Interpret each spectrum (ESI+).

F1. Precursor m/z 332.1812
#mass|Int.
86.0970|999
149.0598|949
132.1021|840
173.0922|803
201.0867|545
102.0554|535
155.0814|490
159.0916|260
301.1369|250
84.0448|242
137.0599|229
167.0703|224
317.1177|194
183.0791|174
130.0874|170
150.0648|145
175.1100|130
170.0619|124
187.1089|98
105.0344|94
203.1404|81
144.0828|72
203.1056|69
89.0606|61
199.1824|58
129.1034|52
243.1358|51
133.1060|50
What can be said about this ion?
Ion C14H26N3O6+, likely [M+H]+ of C14H25N3O6; structure open. Estimated probability 0.96. Eluted at 1.2 min.
Assigned peaks: 84.0448 = C4H6NO+; 86.0970 = C5H12N+; 89.0606 = C4H9O2+; 102.0554 = C4H8NO2+; 105.0344 = C7H5O+; 132.1021 = C6H14NO2+; 137.0599 = C8H9O2+; 149.0598 = C9H9O2+; 155.0814 = C7H11N2O2+; 159.0916 = C10H11N2+; 167.0703 = C9H11O3+; 173.0922 = C7H13N2O3+; 175.1100 = C10H13N3+•; 183.0791 = C11H9N3+•; 201.0867 = C8H13N2O4+

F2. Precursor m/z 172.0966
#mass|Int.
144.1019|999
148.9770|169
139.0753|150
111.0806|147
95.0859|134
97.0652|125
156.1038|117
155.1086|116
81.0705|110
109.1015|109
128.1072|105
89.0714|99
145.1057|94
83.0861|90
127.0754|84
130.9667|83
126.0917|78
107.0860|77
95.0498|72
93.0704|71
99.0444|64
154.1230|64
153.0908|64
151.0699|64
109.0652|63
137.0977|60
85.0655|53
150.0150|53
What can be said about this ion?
The ion is C8H14NO3+. Estimated probability 0.99. Eluted at 1.6 min.
Assigned peaks: 81.0705 = C6H9+ (loss of C2H5NO3); 83.0861 = C6H11+ (loss of C2H3NO3); 85.0655 = C5H9O+ (loss of C3H5NO2); 93.0704 = C7H9+ (loss of CH5NO3); 95.0498 = C6H7O+ (loss of C2H7NO2); 95.0859 = C7H11+ (loss of CH3NO3); 97.0652 = C6H9O+ (loss of C2H5NO2); 99.0444 = C5H7O2+ (loss of C3H7NO); 109.0652 = C7H9O+ (loss of CH5NO2); 111.0806 = C7H11O+ (loss of CH3NO2); 126.0917 = C7H12NO+ (loss of CH2O2); 127.0754 = C7H11O2+ (loss of CH3NO); 128.1072 = C7H14NO+ (loss of CO2); 144.1019 = C7H14NO2+ (loss of CO)

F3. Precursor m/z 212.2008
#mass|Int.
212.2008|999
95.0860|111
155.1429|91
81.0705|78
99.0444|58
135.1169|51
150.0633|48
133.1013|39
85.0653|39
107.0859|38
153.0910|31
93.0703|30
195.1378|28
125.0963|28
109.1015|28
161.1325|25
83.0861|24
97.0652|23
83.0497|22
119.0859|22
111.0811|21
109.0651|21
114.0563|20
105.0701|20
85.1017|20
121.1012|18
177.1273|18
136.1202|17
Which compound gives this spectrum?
The ion is C13H26NO+. Estimated probability 0.97. Eluted at 3.7 min.
Assigned peaks: 81.0705 = C6H9+; 83.0497 = C5H7O+; 83.0861 = C6H11+; 85.0653 = C5H9O+; 85.1017 = C6H13+; 93.0703 = C7H9+; 95.0860 = C7H11+; 97.0652 = C6H9O+; 105.0701 = C8H9+; 107.0859 = C8H11+; 109.0651 = C7H9O+; 109.1015 = C8H13+; 111.0811 = C7H11O+; 125.0963 = C8H13O+ (loss of C5H13N); 135.1169 = C10H15+ (loss of C3H11NO); 155.1429 = C10H19O+ (loss of C3H7N); 212.2008 = precursor

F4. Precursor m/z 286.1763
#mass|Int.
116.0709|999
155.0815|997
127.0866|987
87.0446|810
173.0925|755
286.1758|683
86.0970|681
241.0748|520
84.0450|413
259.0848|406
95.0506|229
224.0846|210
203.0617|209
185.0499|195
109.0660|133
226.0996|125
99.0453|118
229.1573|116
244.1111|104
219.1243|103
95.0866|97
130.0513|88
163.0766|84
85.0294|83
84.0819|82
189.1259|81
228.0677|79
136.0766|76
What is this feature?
Ion C13H24N3O4+, likely [M+H]+ of C13H23N3O4; structure open. Estimated probability 0.93. Eluted at 1.3 min.
Assigned peaks: 84.0450 = C4H6NO+; 85.0294 = C4H5O2+; 86.0970 = C5H12N+; 87.0446 = C4H7O2+; 95.0866 = C7H11+; 116.0709 = C5H10NO2+; 127.0866 = C6H11N2O+; 136.0766 = C8H10NO+; 155.0815 = C7H11N2O2+; 173.0925 = C7H13N2O3+; 286.1758 = precursor

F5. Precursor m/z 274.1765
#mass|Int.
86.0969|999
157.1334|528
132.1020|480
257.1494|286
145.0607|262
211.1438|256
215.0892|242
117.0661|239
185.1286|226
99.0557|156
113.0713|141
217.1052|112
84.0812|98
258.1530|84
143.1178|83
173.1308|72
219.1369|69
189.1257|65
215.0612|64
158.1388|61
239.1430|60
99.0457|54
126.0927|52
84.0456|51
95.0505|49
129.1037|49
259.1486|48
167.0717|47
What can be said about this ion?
Ion C12H24N3O4+, likely [M+H]+ of C12H23N3O4; structure open. Estimated probability 0.91. Eluted at 0.7 min.
Assigned peaks: 84.0812 = C5H10N+; 86.0969 = C5H12N+; 99.0557 = C4H7N2O+; 113.0713 = C5H9N2O+; 117.0661 = C4H9N2O2+; 132.1020 = C6H14NO2+; 143.1178 = C7H15N2O+; 145.0607 = C5H9N2O3+; 157.1334 = C8H17N2O+; 185.1286 = C9H17N2O2+ (loss of C3H7NO2); 211.1438 = C11H19N2O2+ (loss of CH5NO2); 257.1494 = C12H21N2O4+ (loss of NH3)
Chance of each structure for C12H23N3O4 [M+H]+: Ala-Ala-Ile, CCC(C)C(NC(=O)C(C)NC(=O)C(C)N)C(=O)O (0.21); Ala-Ile-Ala, CCC(C)C(NC(=O)C(C)N)C(=O)NC(C)C(=O)O (0.17); Ile-Ala-Ala, CCC(C)C(N)C(=O)NC(C)C(=O)NC(C)C(=O)O (0.06); none of these (0.56)

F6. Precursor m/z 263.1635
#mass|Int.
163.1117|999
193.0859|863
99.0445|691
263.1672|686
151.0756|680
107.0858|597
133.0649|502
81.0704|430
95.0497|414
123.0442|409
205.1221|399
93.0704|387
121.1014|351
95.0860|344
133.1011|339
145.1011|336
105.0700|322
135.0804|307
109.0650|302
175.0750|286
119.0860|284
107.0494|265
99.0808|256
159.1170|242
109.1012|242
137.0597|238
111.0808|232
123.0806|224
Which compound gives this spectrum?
Not annotated. Eluted at 4.3 min.

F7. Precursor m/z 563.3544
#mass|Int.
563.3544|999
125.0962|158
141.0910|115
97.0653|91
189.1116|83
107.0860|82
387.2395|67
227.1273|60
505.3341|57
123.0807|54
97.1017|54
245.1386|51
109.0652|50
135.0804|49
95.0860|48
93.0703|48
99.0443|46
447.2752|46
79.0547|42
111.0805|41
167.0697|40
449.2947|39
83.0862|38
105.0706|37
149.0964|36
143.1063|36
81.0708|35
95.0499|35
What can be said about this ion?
The ion is C30H52NaO8+. Another ion of the same compound would help confirm this. Estimated probability 0.90. Eluted at 4.1 min.
Assigned peaks: 79.0547 = C6H7+; 81.0708 = C6H9+; 83.0862 = C6H11+; 93.0703 = C7H9+; 95.0499 = C6H7O+; 95.0860 = C7H11+; 97.0653 = C6H9O+; 97.1017 = C7H13+; 99.0443 = C5H7O2+; 105.0706 = C8H9+; 107.0860 = C8H11+; 109.0652 = C7H9O+; 111.0805 = C7H11O+; 125.0962 = C8H13O+; 135.0804 = C9H11O+; 141.0910 = C8H13O2+; 143.1063 = C8H15O2+; 149.0964 = C10H13O+; 167.0697 = C9H11O3+; 189.1116 = C9H17O4+; 227.1273 = C12H19O4+; 245.1386 = C12H21O5+; 387.2395 = C20H35O7+; 563.3544 = precursor

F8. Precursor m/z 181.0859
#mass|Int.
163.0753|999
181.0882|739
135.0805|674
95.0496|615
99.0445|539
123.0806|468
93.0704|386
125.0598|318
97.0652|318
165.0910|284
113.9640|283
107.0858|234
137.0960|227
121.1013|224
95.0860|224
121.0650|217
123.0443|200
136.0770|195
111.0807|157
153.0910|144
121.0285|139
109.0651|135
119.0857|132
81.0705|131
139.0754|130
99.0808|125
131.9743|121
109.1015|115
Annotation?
Unknown. Eluted at 2.0 min.

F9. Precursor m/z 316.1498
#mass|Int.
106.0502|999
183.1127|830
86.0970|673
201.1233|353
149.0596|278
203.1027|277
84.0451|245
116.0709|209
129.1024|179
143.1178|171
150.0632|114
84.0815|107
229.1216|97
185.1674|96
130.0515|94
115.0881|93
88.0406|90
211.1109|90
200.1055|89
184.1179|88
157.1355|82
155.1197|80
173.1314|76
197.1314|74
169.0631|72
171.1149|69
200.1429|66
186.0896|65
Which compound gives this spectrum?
The ion is C13H22N3O6+. Estimated probability 0.93. Eluted at 0.7 min.
Assigned peaks: 84.0451 = C4H6NO+; 84.0815 = C5H10N+; 86.0970 = C5H12N+; 106.0502 = C3H8NO3+; 116.0709 = C5H10NO2+; 129.1024 = C6H13N2O+; 143.1178 = C7H15N2O+; 149.0596 = C9H9O2+; 183.1127 = C9H15N2O2+; 201.1233 = C9H17N2O3+; 203.1027 = C8H15N2O4+

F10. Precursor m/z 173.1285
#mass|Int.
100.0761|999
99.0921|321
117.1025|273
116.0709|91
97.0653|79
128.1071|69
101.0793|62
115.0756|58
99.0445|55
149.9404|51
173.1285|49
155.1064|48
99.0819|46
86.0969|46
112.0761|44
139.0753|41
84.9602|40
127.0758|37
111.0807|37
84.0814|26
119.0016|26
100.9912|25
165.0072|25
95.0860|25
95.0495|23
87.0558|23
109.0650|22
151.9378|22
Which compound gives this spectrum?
The ion is C8H17N2O2+. May be an in-source fragment. Estimated probability 1.00. Eluted at 0.6 min.
Assigned peaks: 86.0969 = C5H12N+ (loss of C3H5NO2); 97.0653 = C6H9O+ (loss of C2H8N2O); 99.0445 = C5H7O2+ (loss of C3H10N2); 99.0921 = C5H11N2+ (loss of C3H6O2); 100.0761 = C5H10NO+ (loss of C3H7NO); 112.0761 = C6H10NO+ (loss of C2H7NO); 115.0756 = C6H11O2+ (loss of C2H6N2); 116.0709 = C5H10NO2+ (loss of C3H7N); 117.1025 = C5H13N2O+ (loss of C3H4O); 128.1071 = C7H14NO+ (loss of CH3NO); 173.1285 = precursor

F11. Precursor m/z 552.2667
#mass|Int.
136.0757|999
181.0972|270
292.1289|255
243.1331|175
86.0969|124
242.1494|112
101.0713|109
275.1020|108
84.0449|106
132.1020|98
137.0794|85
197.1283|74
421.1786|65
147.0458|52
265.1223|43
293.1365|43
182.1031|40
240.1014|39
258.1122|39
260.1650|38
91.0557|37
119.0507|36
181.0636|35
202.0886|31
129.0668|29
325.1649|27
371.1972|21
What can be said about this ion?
Ion C25H38N5O9+, likely [M+H]+ of C25H37N5O9; structure open. Estimated probability 0.99. Eluted at 2.0 min.
Assigned peaks: 84.0449 = C4H6NO+; 86.0969 = C5H12N+; 101.0713 = C4H9N2O+; 132.1020 = C6H14NO2+; 136.0757 = C8H10NO+; 181.0972 = C9H13N2O2+; 197.1283 = C10H17N2O2+; 242.1494 = C11H20N3O3+; 243.1331 = C11H19N2O4+; 265.1223 = C18H17O2+; 275.1020 = C14H15N2O4+; 292.1289 = C14H18N3O4+

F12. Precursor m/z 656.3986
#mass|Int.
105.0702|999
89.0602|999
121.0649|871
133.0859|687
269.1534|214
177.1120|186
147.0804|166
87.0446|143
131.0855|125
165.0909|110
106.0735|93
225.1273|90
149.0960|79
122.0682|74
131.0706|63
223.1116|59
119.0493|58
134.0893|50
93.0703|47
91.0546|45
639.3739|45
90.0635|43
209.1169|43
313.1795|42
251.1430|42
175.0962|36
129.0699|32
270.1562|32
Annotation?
Ion C34H58NO11+, likely [M+NH4]+ of C34H54O11; structure open. Estimated probability 0.97. Eluted at 4.9 min.
Assigned peaks: 87.0446 = C4H7O2+; 89.0602 = C4H9O2+; 91.0546 = C7H7+; 93.0703 = C7H9+; 105.0702 = C8H9+; 119.0493 = C8H7O+; 121.0649 = C8H9O+; 131.0706 = C6H11O3+; 131.0855 = C10H11+; 133.0859 = C6H13O3+; 147.0804 = C10H11O+; 149.0960 = C10H13O+; 165.0909 = C10H13O2+; 177.1120 = C8H17O4+; 209.1169 = C12H17O3+; 223.1116 = C16H15O+; 225.1273 = C16H17O+; 251.1430 = C18H19O+; 269.1534 = C18H21O2+; 313.1795 = C20H25O3+; 639.3739 = C34H55O11+ (loss of NH3)
Chance of each structure for C34H54O11 [M+NH4]+: CC(c1ccccc1)c1ccc(OCCOCCOCCOCCOCCOCCOCCOCCOCCOCCO)cc1 (in silico) (0.08); CC(c1ccccc1)c1ccccc1OCCOCCOCCOCCOCCOCCOCCOCCOCCOCCO (in silico) (0.03); none of these (0.89)

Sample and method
Listed for the study as a whole: Homo sapiens, environmental samples
MS platform: Orbitrap (Q-Exactive)
Preparation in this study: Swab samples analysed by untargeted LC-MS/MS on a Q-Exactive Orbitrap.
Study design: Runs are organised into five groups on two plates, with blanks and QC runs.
Material: swab
